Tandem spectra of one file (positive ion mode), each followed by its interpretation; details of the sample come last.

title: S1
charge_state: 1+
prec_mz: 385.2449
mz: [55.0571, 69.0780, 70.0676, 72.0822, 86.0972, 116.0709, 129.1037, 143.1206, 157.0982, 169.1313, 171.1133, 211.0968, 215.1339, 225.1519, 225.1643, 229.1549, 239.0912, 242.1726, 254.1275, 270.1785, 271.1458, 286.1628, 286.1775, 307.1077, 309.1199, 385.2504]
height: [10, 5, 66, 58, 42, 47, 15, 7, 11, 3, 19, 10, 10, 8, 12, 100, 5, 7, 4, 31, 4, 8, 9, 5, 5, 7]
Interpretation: Likely formula C18H32N4O5 ([M+H]+, ion C18H33N4O5+). tR 9.6 min.

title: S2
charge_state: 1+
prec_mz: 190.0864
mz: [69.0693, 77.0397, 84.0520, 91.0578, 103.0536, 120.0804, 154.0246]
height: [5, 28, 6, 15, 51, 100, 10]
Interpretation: Ion formula C11H12NO2+; adduct and structure open. tR 9.9 min.
Candidates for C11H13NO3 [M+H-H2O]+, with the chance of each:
  N-acetylphenylalanine, CC(=O)NC(Cc1ccccc1)C(=O)O (26%)
  something else (74%)

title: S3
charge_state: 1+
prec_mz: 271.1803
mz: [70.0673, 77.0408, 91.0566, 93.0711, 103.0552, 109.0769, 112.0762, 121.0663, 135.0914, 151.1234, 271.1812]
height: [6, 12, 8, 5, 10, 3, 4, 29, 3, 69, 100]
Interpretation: Ion formula C17H23N2O+; adduct and structure open. tR 9.6 min.

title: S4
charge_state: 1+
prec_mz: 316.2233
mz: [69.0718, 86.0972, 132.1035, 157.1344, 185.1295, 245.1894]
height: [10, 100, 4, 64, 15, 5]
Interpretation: Likely formula C15H29N3O4 ([M+H]+, ion C15H30N3O4+). tR 9.7 min.
Candidates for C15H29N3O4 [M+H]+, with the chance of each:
  Ala-Ile-Ile, CCC(C)C(NC(=O)C(NC(=O)C(C)N)C(C)CC)C(=O)O (8%)
  Ala-Ile-Leu, CCC(C)C(NC(=O)C(C)N)C(=O)NC(CC(C)C)C(=O)O (6%)
  Ala-Leu-Ile, CCC(C)C(NC(=O)C(CC(C)C)NC(=O)C(C)N)C(=O)O (5%)
  Ala-Leu-Leu, CC(C)CC(NC(=O)C(CC(C)C)NC(=O)C(C)N)C(=O)O (3%)
  something else (78%)

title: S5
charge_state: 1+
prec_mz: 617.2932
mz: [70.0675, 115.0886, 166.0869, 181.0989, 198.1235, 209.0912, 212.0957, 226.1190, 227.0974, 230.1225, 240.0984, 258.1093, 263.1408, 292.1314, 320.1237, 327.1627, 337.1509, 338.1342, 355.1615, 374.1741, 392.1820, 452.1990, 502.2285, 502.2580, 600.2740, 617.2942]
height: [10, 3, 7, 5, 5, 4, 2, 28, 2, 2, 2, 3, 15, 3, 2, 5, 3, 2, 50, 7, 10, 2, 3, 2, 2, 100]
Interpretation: Likely formula C29H40N6O9 ([M+H]+, ion C29H41N6O9+). Class: Polypeptides. tR 9.6 min.
Candidates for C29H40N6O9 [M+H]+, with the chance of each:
  NC(=O)CCC(NC(=O)C1CCCN1)C(=O)NC(CCC(=O)O)C(=O)N1CCCC1C(=O)NC(Cc1ccccc1)C(=O)O (in silico) (17%)
  something else (83%)

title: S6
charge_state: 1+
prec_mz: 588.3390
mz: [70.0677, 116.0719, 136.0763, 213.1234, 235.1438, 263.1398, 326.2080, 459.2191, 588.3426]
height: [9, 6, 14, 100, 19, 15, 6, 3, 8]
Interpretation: Likely formula C30H45N5O7 ([M+H]+, ion C30H46N5O7+). Class: Polypeptides. tR 9.6 min.
Candidates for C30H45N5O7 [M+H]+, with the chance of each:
  CCC(C)C(NC(=O)C(NC(=O)C(N)Cc1ccc(O)cc1)C(C)C)C(=O)N1CCCC1C(=O)N1CCCC1C(=O)O (in silico) (14%)
  CC(C)CC(NC(=O)C(NC(=O)C(N)Cc1ccc(O)cc1)C(C)C)C(=O)N1CCCC1C(=O)N1CCCC1C(=O)O (in silico) (7%)
  something else (79%)

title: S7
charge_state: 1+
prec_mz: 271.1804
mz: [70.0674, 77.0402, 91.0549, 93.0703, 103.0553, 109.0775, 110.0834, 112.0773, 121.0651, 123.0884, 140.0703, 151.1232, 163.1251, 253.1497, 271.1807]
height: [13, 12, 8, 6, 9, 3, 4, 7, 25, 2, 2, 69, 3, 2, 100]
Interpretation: Ion formula C17H23N2O+; adduct and structure open. tR 9.6 min.

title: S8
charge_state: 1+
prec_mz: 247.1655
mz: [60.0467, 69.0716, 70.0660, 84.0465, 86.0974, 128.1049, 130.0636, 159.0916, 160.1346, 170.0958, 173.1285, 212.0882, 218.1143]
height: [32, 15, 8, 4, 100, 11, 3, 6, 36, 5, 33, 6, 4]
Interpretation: Likely formula C11H22N2O4 ([M+H]+, ion C11H23N2O4+). Class: Carboxylic acids and derivatives. tR 9.7 min.
Candidates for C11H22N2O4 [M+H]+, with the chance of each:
  CCOC(=O)C(NC(=O)C(N)CO)C(C)CC (in silico) (19%)
  something else (81%)

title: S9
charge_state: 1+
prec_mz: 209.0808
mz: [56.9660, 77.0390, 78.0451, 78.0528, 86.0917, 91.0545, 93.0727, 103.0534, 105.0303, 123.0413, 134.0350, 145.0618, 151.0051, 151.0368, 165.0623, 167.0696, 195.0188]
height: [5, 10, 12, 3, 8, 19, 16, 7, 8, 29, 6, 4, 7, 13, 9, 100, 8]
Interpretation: Ion formula C11H13O4+; adduct and structure open. tR 9.7 min.

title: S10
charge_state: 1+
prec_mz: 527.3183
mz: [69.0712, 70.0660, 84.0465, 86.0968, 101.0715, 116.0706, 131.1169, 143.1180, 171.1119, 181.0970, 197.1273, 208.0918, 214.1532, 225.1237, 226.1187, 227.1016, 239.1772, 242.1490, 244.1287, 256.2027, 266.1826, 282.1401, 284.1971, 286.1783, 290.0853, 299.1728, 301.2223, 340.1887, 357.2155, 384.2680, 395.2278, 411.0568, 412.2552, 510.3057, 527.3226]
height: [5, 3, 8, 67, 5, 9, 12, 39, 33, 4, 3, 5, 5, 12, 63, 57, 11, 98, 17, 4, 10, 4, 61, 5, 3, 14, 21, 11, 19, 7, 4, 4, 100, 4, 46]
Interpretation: Likely formula C24H42N6O7 ([M+H]+, ion C24H43N6O7+). Class: Carboxylic acids and derivatives. tR 9.9 min.

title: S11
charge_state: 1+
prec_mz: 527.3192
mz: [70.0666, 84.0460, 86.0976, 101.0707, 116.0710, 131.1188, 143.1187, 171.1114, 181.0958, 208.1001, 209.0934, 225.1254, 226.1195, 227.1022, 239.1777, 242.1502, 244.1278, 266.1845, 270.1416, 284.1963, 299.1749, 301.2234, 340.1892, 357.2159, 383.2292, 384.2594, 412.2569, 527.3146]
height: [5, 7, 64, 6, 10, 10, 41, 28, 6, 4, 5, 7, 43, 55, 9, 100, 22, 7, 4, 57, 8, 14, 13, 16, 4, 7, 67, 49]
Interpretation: Likely formula C24H42N6O7 ([M+H]+, ion C24H43N6O7+). Class: Carboxylic acids and derivatives. tR 9.9 min.

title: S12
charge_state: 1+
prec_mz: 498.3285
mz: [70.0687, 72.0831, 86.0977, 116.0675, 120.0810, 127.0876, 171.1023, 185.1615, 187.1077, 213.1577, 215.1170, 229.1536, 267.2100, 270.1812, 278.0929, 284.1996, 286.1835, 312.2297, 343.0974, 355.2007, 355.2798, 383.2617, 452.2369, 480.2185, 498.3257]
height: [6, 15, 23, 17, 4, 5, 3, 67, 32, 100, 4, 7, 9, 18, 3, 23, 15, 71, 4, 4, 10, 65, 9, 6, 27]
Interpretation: Likely formula C24H43N5O6 ([M+H]+, ion C24H44N5O6+). Class: Polypeptides. tR 9.8 min.

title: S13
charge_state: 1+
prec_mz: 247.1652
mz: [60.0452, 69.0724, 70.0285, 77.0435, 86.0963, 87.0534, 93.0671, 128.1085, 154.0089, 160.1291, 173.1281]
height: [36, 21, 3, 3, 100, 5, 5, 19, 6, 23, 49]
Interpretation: Likely formula C11H22N2O4 ([M+H]+, ion C11H23N2O4+). Class: Carboxylic acids and derivatives. tR 9.7 min.
Candidates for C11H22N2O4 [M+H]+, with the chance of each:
  CCOC(=O)C(NC(=O)C(N)CO)C(C)CC (in silico) (19%)
  something else (81%)

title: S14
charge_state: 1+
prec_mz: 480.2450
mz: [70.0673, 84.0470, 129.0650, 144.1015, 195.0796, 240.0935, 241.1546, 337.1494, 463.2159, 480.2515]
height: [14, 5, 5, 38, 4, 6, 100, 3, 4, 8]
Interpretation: Likely formula C22H33N5O7 ([M+H]+, ion C22H34N5O7+). tR 9.6 min.

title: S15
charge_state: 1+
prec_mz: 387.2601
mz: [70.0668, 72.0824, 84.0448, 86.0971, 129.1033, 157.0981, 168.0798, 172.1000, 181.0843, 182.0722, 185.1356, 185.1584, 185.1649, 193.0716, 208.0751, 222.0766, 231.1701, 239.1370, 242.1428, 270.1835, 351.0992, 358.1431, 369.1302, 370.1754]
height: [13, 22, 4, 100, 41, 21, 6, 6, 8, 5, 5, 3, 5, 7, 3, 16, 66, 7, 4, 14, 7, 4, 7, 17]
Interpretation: Likely formula C18H34N4O5 ([M+H]+, ion C18H35N4O5+). tR 9.6 min.

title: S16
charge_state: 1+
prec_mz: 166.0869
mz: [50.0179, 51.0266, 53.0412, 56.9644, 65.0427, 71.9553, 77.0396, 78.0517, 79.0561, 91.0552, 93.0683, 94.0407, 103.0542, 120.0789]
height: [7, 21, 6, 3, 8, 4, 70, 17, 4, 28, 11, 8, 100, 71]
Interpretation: Putatively Phenylalanine (C9H11NO2, [M+H]+): NC(Cc1ccccc1)C(=O)O No standard was run, so an isomer is possible. (Organic acids and derivatives > Carboxylic acids and derivatives). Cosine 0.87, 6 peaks. tR 9.8 min.

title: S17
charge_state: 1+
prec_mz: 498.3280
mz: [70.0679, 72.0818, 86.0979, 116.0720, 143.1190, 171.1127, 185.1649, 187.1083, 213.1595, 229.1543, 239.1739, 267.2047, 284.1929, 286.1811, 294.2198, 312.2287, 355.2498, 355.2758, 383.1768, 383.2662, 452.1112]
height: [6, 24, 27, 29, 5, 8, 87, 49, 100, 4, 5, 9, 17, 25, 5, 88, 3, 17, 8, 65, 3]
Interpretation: Likely formula C24H43N5O6 ([M+H]+, ion C24H44N5O6+). Class: Polypeptides. tR 9.8 min.

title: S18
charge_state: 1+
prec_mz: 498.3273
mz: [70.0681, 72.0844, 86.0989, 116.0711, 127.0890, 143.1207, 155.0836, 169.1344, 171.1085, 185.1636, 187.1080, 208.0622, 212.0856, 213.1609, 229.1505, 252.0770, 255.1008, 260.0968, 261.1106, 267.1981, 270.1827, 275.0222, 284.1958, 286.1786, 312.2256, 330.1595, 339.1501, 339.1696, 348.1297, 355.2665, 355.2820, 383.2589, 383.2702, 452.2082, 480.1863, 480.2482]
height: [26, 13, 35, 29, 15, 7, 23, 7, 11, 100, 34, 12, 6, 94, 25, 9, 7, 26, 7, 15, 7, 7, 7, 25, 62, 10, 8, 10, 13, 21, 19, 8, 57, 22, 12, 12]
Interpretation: Likely formula C24H43N5O6 ([M+H]+, ion C24H44N5O6+). Class: Polypeptides. tR 9.8 min.

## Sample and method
Source given for the study: vinegar
Instrument: Agilent 5977B,  TripleTOF5600
Material: commercial vinegar
Study: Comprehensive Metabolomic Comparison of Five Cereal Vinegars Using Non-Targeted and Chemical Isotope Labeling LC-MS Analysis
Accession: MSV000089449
